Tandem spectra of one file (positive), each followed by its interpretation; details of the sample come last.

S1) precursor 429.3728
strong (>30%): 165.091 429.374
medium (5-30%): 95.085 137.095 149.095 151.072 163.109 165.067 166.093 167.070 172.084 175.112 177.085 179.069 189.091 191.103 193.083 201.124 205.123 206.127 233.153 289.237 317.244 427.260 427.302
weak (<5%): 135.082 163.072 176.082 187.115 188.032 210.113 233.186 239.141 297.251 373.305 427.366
Composition C29H49O2+; not identified further. Estimated probability 0.98. tR 9.1 min.
Peak assignments: 429.374 C29H49O2+ precursor | 317.244 C21H33O2+ | 233.153 C15H21O2+ | 205.123 C13H17O2+ | 189.091 C12H13O2+ | 175.112 C12H15O+ | 165.091 C10H13O2+ | 149.095 C10H13O+ | 137.095 C9H13O+ | 95.085 C7H11+

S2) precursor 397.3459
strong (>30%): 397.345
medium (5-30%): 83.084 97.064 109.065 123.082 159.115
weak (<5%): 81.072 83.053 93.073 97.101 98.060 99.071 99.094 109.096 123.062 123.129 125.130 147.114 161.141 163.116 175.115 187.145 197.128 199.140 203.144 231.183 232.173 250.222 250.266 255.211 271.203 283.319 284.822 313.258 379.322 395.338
Composition C28H45O+; not identified further. Class: Steroids and steroid derivatives. Estimated probability 0.93. tR 9.1 min.
Candidates for C28H44O [M+H]+, with the chance of each: CC(C)C(C)C=CC(C)C1CCC2C3CCC4=CC(=O)CCC4(C)C3CCC12C: 9% | C=C(C)C(C)CCC(C)C1CCC2C3CCC4=CC(=O)CCC4(C)C3CCC12C: 7% | CC(C)=C(C)CCC(C)C1CCC2C3CCC4=CC(=O)CCC4(C)C3CCC12C: 7% | C=CC(C)CCCC(C)C1CCC2C3CCC4=CC(=O)CCC4(C)C3CCC12C: 7% | CCC(C=CCC1CCC2C3CCC4=CC(=O)CCC4(C)C3CCC12C)C(C)C: 4% | none of these: 66%
Peak assignments: 271.203 C19H27O+ | 255.211 C19H27+ | 159.115 C12H15+ | 109.065 C7H9O+ | 97.101 C7H13+ | 97.064 C6H9O+ | 83.084 C6H11+

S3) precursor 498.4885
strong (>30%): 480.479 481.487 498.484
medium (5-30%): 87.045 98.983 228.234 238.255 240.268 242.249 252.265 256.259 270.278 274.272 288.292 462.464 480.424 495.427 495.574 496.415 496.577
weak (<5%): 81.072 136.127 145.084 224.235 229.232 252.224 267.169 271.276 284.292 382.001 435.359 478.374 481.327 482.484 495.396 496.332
Likely formula C31H63NO3 ([M+H]+, ion C31H64NO3+). Estimated probability 0.95. tR 9.2 min.
Peak assignments: 498.484 C31H64NO3+ precursor | 480.479 C31H62NO2+ loss of H2O | 462.464 C31H60NO+ loss of 2 H2O | 284.292 C18H38NO+ | 274.272 C16H36NO2+ | 270.278 C17H36NO+ | 242.249 C15H32NO+ | 240.268 C16H34N+ | 87.045 C4H7O2+

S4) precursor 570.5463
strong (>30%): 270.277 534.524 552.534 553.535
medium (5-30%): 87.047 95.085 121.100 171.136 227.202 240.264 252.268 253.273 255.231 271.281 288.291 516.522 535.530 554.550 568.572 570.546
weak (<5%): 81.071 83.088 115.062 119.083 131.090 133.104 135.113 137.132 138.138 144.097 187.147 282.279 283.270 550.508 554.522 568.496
Likely formula C35H71NO4 ([M+H]+, ion C35H72NO4+). Class: Sphingolipids. Estimated probability 0.92. tR 8.7 min.
Peak assignments: 570.546 C35H72NO4+ precursor | 552.534 C35H70NO3+ loss of H2O | 534.524 C35H68NO2+ loss of 2 H2O | 288.291 C17H38NO2+ | 282.279 C18H36NO+ | 270.277 C17H36NO+ | 255.231 C16H31O2+ | 252.268 C17H34N+ | 187.147 C14H19+ | 171.136 C10H19O2+ | 137.132 C10H17+ | 121.100 C9H13+ | 95.085 C7H11+ | 81.071 C6H9+

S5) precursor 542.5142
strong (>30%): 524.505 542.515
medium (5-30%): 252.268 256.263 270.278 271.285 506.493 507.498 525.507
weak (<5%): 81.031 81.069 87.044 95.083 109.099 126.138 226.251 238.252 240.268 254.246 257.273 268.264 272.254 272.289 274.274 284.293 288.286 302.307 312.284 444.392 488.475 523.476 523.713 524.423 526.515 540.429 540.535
Likely formula C33H67NO4 ([M+H]+, ion C33H68NO4+). Class: Sphingolipids. Estimated probability 0.96. tR 9.1 min.
Peak assignments: 542.515 C33H68NO4+ precursor | 524.505 C33H66NO3+ loss of H2O | 506.493 C33H64NO2+ loss of 2 H2O | 270.278 C17H36NO+ | 268.264 C17H34NO+ | 256.263 C16H34NO+ | 254.246 C16H32NO+ | 252.268 C17H34N+ | 240.268 C16H34N+ | 238.252 C16H32N+ | 226.251 C15H32N+

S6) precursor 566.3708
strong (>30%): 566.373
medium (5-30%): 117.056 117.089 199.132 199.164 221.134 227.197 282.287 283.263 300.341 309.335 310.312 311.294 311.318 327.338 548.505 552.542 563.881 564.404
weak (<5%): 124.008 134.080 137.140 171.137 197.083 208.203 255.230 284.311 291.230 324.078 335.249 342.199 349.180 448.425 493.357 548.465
Not annotated. tR 8.6 min.

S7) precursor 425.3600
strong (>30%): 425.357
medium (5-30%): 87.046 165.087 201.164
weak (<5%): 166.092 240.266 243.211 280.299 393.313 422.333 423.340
Unassigned. tR 8.6 min.

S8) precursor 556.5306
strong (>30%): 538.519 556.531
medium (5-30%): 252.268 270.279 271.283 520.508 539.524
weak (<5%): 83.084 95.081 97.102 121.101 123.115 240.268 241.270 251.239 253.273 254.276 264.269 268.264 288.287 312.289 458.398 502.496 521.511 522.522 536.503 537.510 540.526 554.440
Likely formula C34H69NO4 ([M+H]+, ion C34H70NO4+). Class: Sphingolipids. Estimated probability 0.99. tR 9.3 min.
Peak assignments: 556.531 C34H70NO4+ precursor | 538.519 C34H68NO3+ loss of H2O | 520.508 C34H66NO2+ loss of 2 H2O | 288.287 C17H38NO2+ | 270.279 C17H36NO+ | 268.264 C17H34NO+ | 252.268 C17H34N+ | 240.268 C16H34N+

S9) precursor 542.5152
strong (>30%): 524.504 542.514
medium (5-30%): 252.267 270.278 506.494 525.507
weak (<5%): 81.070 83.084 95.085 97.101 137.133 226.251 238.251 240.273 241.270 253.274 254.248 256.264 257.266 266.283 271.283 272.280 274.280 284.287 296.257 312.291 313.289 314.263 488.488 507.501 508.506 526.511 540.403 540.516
Likely formula C33H67NO4 ([M+H]+, ion C33H68NO4+). Class: Sphingolipids. Estimated probability 0.96. tR 9.1 min.
Peak assignments: 542.514 C33H68NO4+ precursor | 524.504 C33H66NO3+ loss of H2O | 506.494 C33H64NO2+ loss of 2 H2O | 312.291 C19H38NO2+ | 270.278 C17H36NO+ | 256.264 C16H34NO+ | 254.248 C16H32NO+ | 252.267 C17H34N+ | 238.251 C16H32N+

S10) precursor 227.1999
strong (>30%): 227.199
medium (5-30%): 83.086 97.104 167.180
Composition C14H27O2+; not identified further. May be an in-source fragment. Estimated probability 0.99. tR 9.0 min.
Peak assignments: 227.199 C14H27O2+ precursor | 167.180 C12H23+ loss of C2H4O2 | 83.086 C6H11+

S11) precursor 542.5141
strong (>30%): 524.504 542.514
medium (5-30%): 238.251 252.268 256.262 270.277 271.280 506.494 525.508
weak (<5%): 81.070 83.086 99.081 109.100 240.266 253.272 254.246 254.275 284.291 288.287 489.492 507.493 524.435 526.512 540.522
Likely formula C33H67NO4 ([M+H]+, ion C33H68NO4+). Estimated probability 0.97. tR 9.1 min.
Peak assignments: 542.514 C33H68NO4+ precursor | 524.504 C33H66NO3+ loss of H2O | 506.494 C33H64NO2+ loss of 2 H2O | 270.277 C17H36NO+ | 256.262 C16H34NO+ | 254.246 C16H32NO+ | 252.268 C17H34N+ | 240.266 C16H34N+ | 238.251 C16H32N+ | 109.100 C8H13+

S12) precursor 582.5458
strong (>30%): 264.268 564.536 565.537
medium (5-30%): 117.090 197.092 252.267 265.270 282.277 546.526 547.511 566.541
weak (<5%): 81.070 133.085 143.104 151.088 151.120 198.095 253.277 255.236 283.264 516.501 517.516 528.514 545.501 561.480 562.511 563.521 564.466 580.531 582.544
Likely formula C36H71NO4 ([M+H]+, ion C36H72NO4+). Estimated probability 0.97. tR 8.8 min.
Peak assignments: 582.544 C36H72NO4+ precursor | 564.536 C36H70NO3+ loss of H2O | 546.526 C36H68NO2+ loss of 2 H2O | 282.277 C18H36NO+ | 264.268 C18H34N+ | 252.267 C17H34N+ | 117.090 C6H13O2+

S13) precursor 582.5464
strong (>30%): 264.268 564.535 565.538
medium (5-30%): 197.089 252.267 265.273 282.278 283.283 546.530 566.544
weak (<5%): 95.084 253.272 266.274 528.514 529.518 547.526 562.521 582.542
Likely formula C36H71NO4 ([M+H]+, ion C36H72NO4+). Class: Sphingolipids. Estimated probability 1.00. tR 8.8 min.
Peak assignments: 582.542 C36H72NO4+ precursor | 564.535 C36H70NO3+ loss of H2O | 528.514 C36H66NO+ loss of 3 H2O | 282.278 C18H36NO+ | 264.268 C18H34N+ | 252.267 C17H34N+

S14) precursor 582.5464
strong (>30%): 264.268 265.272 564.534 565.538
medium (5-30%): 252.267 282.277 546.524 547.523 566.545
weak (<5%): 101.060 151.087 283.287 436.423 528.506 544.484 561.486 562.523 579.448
Likely formula C36H71NO4 ([M+H]+, ion C36H72NO4+). Class: Sphingolipids. Estimated probability 0.99. tR 8.8 min.
Peak assignments: 564.534 C36H70NO3+ loss of H2O | 546.524 C36H68NO2+ loss of 2 H2O | 282.277 C18H36NO+ | 264.268 C18H34N+ | 252.267 C17H34N+

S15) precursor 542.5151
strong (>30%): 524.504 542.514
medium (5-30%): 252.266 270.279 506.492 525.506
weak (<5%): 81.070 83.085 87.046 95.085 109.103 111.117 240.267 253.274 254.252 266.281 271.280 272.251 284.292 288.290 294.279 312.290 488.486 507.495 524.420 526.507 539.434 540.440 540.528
Likely formula C33H67NO4 ([M+H]+, ion C33H68NO4+). Class: Sphingolipids. Estimated probability 0.98. tR 9.1 min.
Peak assignments: 542.514 C33H68NO4+ precursor | 524.504 C33H66NO3+ loss of H2O | 506.492 C33H64NO2+ loss of 2 H2O | 288.290 C17H38NO2+ | 284.292 C18H38NO+ | 270.279 C17H36NO+ | 252.266 C17H34N+ | 240.267 C16H34N+

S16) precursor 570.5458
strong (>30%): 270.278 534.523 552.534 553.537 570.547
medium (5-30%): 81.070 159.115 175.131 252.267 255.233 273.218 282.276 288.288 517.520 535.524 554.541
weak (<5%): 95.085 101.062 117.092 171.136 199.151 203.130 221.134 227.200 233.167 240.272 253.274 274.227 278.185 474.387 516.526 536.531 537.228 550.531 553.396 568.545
Likely formula C35H71NO4 ([M+H]+, ion C35H72NO4+). Estimated probability 0.94. tR 8.7 min.
Peak assignments: 570.547 C35H72NO4+ precursor | 552.534 C35H70NO3+ loss of H2O | 534.523 C35H68NO2+ loss of 2 H2O | 288.288 C17H38NO2+ | 270.278 C17H36NO+ | 255.233 C16H31O2+ | 252.267 C17H34N+ | 159.115 C12H15+ | 81.070 C6H9+

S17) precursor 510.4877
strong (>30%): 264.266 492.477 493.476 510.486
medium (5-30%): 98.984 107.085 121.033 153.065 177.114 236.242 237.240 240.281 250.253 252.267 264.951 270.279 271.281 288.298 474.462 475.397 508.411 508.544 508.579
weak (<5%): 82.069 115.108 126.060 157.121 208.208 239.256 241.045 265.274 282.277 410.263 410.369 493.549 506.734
Fragments are those of a ceramide. Mass fits Cer 32:1;O2, C32H63NO3, as [M+H]+. Only the total of carbons and double bonds is known. tR 9.2 min.
Peak assignments: 510.486 C32H64NO3+ precursor | 492.477 C32H62NO2+ loss of H2O | 474.462 C32H60NO+ loss of 2 H2O | 282.277 C18H36NO+ | 270.279 C17H36NO+ | 264.266 C18H34N+ | 252.267 C17H34N+ | 250.253 C17H32N+ | 157.121 C9H17O2+ | 107.085 C8H11+

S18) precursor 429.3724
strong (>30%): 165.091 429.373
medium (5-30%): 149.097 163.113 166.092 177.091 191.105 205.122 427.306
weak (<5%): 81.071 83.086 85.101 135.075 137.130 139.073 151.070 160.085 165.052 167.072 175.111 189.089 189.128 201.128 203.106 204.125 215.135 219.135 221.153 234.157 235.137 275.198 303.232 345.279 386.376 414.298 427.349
Composition C29H49O2+; not identified further. Estimated probability 0.98. tR 9.1 min.
Peak assignments: 429.373 C29H49O2+ precursor | 345.279 C23H37O2+ loss of C6H12 | 303.232 C20H31O2+ | 275.198 C18H27O2+ | 221.153 C14H21O2+ | 205.122 C13H17O2+ | 203.106 C13H15O2+ | 191.105 C12H15O2+ | 189.128 C13H17O+ | 177.091 C11H13O2+ | 175.111 C12H15O+ | 165.091 C10H13O2+ | 149.097 C10H13O+ | 85.101 C6H13+ | 83.086 C6H11+

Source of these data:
Organism: Homo sapiens
Acquired on: maXis impact HD
Material: stool (fecal swab)
Method: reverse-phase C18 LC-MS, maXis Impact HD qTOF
Extract: 90% ethanol-water
Title: American Gut Phase 1 - Metabolomics
